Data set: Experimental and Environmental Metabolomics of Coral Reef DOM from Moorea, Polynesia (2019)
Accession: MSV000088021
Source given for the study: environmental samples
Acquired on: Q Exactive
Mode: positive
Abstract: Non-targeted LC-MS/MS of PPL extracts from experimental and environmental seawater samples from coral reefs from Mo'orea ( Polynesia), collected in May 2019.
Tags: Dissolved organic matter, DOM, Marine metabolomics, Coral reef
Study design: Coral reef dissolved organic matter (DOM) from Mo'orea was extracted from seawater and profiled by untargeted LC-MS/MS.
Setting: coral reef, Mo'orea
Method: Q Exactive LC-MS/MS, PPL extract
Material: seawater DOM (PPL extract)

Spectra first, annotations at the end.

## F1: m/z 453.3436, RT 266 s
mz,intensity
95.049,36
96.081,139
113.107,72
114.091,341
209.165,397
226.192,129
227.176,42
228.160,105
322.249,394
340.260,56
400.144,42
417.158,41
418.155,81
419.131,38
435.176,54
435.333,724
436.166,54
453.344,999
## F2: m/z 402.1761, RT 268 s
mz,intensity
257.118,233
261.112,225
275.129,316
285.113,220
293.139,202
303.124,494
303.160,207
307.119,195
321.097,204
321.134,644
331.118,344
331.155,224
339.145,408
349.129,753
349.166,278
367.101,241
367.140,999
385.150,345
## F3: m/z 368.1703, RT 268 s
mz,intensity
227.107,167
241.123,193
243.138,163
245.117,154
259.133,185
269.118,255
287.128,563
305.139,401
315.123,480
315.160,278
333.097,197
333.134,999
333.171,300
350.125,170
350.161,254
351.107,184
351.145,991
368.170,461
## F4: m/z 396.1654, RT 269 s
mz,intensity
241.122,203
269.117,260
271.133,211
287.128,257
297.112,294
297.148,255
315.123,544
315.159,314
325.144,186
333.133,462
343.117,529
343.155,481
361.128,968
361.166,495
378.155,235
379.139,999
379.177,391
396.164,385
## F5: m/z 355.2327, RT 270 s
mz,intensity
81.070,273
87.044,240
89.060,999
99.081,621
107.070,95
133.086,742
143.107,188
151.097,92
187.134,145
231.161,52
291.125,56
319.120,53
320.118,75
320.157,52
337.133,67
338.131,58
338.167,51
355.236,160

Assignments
F1 (453.3436): Ion formula C24H45N4O4+; adduct and structure open. Likely class: Lactams.
Peak formulas, by exact mass: 95.049 = C6H7O+; 96.081 = C6H10N+; 113.107 = C6H13N2+; 114.091 = C6H12NO+; 209.165 = C12H21N2O+; 226.192 = C12H24N3O+; 227.176 = C12H23N2O2+; 228.160 = C12H22NO3+; 322.249 = C18H32N3O2+; 340.260 = C18H34N3O3+; 435.333 = C24H43N4O3+ loss of H2O; 453.344 = precursor
F2 (402.1761): Ion C18H28NO9+, likely [M+NH4]+ of C18H24O9; structure open.
Peak formulas, by exact mass: 257.118 = C16H17O3+; 261.112 = C15H17O4+; 275.129 = C16H19O4+; 293.139 = C16H21O5+; 303.124 = C17H19O5+ loss of CH9NO4; 307.119 = C16H19O6+ loss of C2H9NO3; 321.097 = C16H17O7+ loss of C2H11NO2; 321.134 = C17H21O6+ loss of CH7NO3; 331.118 = C18H19O6+ loss of H9NO3; 339.145 = C17H23O7+ loss of CH5NO2; 349.129 = C18H21O7+ loss of 2 H2O + NH3; 367.140 = C18H23O8+ loss of H2O + NH3; 385.150 = C18H25O9+ loss of NH3
F3 (368.1703): Ion formula C18H26NO7+; adduct and structure open. Confidence 1.00.
Peak formulas, by exact mass: 227.107 = C15H15O2+; 241.123 = C16H17O2+; 243.138 = C16H19O2+; 245.117 = C15H17O3+; 259.133 = C16H19O3+; 269.118 = C17H17O3+ loss of CH9NO4; 287.128 = C17H19O4+ loss of CH7NO3; 305.139 = C17H21O5+ loss of CH5NO2; 315.123 = C18H19O5+ loss of 2 H2O + NH3; 333.134 = C18H21O6+ loss of H2O + NH3; 351.145 = C18H23O7+ loss of NH3; 368.170 = precursor
F4 (396.1654): Ion formula C19H26NO8+; adduct and structure open.
Peak formulas, by exact mass: 241.122 = C16H17O2+; 269.117 = C17H17O3+; 271.133 = C17H19O3+; 287.128 = C17H19O4+; 297.112 = C18H17O4+ loss of CH9NO4; 315.123 = C18H19O5+ loss of CH7NO3; 333.133 = C18H21O6+ loss of CH5NO2; 343.117 = C19H19O6+ loss of 2 H2O + NH3; 361.128 = C19H21O7+ loss of H2O + NH3; 378.155 = C19H24NO7+ loss of H2O; 379.139 = C19H23O8+ loss of NH3; 396.164 = precursor
F5 (355.2327): Ion C16H35O8+, likely [M+H]+ of C16H34O8; structure open.
Peak formulas, by exact mass: 81.070 = C6H9+; 87.044 = C4H7O2+; 89.060 = C4H9O2+; 99.081 = C6H11O+; 107.070 = C4H11O3+; 133.086 = C6H13O3+; 143.107 = C8H15O2+; 151.097 = C6H15O4+; 187.134 = C10H19O3+; 355.236 = precursor
